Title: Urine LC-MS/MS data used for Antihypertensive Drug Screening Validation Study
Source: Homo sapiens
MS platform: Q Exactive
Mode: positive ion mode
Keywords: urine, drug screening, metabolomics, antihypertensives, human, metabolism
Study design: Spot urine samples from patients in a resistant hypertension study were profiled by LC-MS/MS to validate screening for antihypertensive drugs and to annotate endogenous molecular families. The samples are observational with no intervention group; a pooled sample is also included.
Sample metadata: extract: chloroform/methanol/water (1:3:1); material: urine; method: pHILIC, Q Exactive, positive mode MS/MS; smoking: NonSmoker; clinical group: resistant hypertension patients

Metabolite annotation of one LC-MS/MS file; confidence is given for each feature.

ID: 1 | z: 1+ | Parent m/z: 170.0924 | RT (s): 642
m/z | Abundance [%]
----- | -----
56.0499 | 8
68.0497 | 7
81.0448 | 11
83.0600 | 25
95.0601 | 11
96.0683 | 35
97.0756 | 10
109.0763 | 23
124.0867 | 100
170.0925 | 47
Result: The precursor loses CH2O2 (formic acid (or H2O + CO)) to 124.0867. Level 2: 3-methylhistidine | C7H11N3O2 | [M+H]+ | n1(C)cncc1CC(N)C(=O)O Alternative with the same formula: alpha-Methylhistidine (CC(N)(Cc1c[nH]cn1)C(=O)O).

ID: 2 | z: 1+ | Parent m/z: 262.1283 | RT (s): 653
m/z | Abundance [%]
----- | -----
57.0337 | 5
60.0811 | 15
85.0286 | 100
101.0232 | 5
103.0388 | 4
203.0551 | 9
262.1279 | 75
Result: Neutral losses: C3H9N (trimethylamine) to 203.0551. Characteristic ions: 85.0286 acylcarnitine marker, 60.0811 protonated trimethylamine. Lipid CAR 4:1;O2 (C11H19NO6, [M+H]+), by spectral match.

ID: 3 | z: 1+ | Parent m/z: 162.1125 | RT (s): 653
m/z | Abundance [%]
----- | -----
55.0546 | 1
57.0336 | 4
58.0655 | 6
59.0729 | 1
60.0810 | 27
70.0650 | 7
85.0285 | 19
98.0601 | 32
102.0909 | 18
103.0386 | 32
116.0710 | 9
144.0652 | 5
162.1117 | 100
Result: Peaks explained: 103.0386 C4H7O3+, 102.0909 C5H12NO+, 85.0285 C4H5O2+, 60.0810 C3H10N+. Tentative: Carnitine (C7H15NO3, [M+H]+), [N+](C)(C)(C)CC(O)CC(=O)[O-], or a close isomer.

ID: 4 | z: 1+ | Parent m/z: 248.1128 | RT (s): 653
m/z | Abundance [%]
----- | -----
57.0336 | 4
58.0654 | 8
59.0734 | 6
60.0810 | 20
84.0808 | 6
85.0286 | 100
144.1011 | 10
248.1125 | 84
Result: Diagnostic: 85.0286 acylcarnitine marker, 60.0810 protonated trimethylamine, 58.0654 dimethyliminium. Level 2: Malonylcarnitine | C10H17NO6 | [M+H]+ | C[N+](C)(C)CC(CC(=O)[O-])OC(=O)CC(=O)O Lipid shorthand: CAR 3:1;O2. A positional isomer or stereoisomer could give the same spectrum.

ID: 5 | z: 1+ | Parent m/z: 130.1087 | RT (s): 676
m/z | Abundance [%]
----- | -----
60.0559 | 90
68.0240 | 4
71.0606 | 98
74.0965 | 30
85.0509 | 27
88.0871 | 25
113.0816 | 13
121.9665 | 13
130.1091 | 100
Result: Peaks explained: 113.0816 C4H9N4+, 88.0871 C3H10N3+, 71.0606 C3H7N2+. Formula C4H11N5 ([M+H]+), rings plus double bonds: 2. No structure assigned.

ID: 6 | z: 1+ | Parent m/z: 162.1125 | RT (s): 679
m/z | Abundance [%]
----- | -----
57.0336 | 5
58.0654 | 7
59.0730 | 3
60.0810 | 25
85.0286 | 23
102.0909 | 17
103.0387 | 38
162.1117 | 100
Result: Fragment formulas: 103.0387 C4H7O3+, 102.0909 C5H12NO+, 85.0286 C4H5O2+, 60.0810 C3H10N+, 58.0654 C3H8N+, 57.0336 C3H5O+. [M+H]+, C7H15NO3, C[N+](C)(C)CC(O)CC(=O)[O-], Carnitine [level 2]

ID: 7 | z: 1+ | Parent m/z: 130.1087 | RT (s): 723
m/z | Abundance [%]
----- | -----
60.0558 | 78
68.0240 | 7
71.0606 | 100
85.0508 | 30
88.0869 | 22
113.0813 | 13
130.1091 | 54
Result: Fragment formulas: 88.0869 C3H10N3+, 71.0606 C3H7N2+. Best formula C4H11N5 as [M+H]+; not identified further.

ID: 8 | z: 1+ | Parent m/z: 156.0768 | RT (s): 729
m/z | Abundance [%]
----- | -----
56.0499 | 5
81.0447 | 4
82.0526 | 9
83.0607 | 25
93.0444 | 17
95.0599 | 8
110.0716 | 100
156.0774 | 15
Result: Neutral formula C6H9N3O2 ([M+H]+); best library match histidine, SMILES c1(CC(N)C(=O)O)c[nH]cn1. A positional isomer or stereoisomer could give the same spectrum.

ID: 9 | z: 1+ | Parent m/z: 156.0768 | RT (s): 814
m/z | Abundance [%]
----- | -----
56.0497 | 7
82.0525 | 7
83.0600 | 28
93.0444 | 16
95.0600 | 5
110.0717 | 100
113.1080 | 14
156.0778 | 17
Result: Fragment formulas: 110.0717 C5H8N3+, 83.0600 C4H7N2+. [M+H]+, C6H9N3O2, NC(Cc1c[nH]cn1)C(=O)O, histidine [level 2] A positional isomer or stereoisomer could give the same spectrum.

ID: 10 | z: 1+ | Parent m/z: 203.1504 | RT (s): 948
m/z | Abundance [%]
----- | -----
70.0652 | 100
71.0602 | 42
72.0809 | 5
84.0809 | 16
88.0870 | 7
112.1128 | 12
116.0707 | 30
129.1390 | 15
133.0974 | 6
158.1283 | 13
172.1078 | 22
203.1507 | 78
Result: Assigned ions: 71.0602 C3H7N2+, 70.0652 C4H8N+. [M+H]+ of Symmetric dimethylarginine (C8H18N4O2); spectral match. NC(CCCNC(=NC)NC)C(=O)O Ambiguous: N,N-dimethylarginine (CN(C)C(=N)NCCCC(N)C(=O)O) fits too.

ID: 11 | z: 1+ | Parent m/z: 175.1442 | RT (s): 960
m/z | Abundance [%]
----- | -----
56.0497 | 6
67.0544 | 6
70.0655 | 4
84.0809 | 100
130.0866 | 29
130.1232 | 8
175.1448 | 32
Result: [M+H]+, C8H18N2O2, CN(C)CCCCC(N)C(=O)O, N6,N6-Dimethyllysine [level 2]

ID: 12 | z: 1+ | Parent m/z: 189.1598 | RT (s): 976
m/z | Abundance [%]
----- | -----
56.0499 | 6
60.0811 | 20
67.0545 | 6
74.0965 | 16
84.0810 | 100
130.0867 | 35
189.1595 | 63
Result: Neutral losses: C3H9N (trimethylamine) to 130.0867. Characteristic ions: 60.0811 protonated trimethylamine. Level 2: Nepsilon,nepsilon,nepsilon-trimethyllysine | C9H20N2O2 | [M+H]+ | C[N+](C)(C)CCCCC(N)C(=O)[O-]

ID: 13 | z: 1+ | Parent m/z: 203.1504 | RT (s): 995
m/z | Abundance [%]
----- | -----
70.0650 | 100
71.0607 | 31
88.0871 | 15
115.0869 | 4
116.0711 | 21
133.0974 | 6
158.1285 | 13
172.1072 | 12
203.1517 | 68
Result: Fragments: 116.0711 C5H10NO2+, 88.0871 C3H10N3+, 71.0607 C3H7N2+, 70.0650 C4H8N+. Putatively Symmetric dimethylarginine (C8H18N4O2, [M+H]+): CN=C(NC)NCCCC(N)C(=O)O The isomer N,N-dimethylarginine (CN(C)C(=N)NCCCC(N)C(=O)O) fits about as well.

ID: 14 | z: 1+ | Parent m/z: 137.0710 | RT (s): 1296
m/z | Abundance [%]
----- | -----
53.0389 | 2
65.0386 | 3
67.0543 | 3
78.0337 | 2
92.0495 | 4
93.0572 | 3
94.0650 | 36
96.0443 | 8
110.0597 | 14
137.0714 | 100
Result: Losses: CHN (hydrogen cyanide) to 110.0597, CHNO (isocyanic acid) to 94.0650. C7H9N2O, seen as [M]+. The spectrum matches 1-Methylnicotinamide, C[n+]1cccc(C(N)=O)c1 (MSI level 2). No standard was run, so an isomer is possible.

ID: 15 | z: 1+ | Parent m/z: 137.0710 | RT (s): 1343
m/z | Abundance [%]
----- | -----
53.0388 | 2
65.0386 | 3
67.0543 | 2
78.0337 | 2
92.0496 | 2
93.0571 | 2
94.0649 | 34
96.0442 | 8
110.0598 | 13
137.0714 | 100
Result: Putatively 1-Methylnicotinamide (C7H9N2O, [M]+): C[n+]1cccc(C(N)=O)c1 Stereochemistry is not determined.
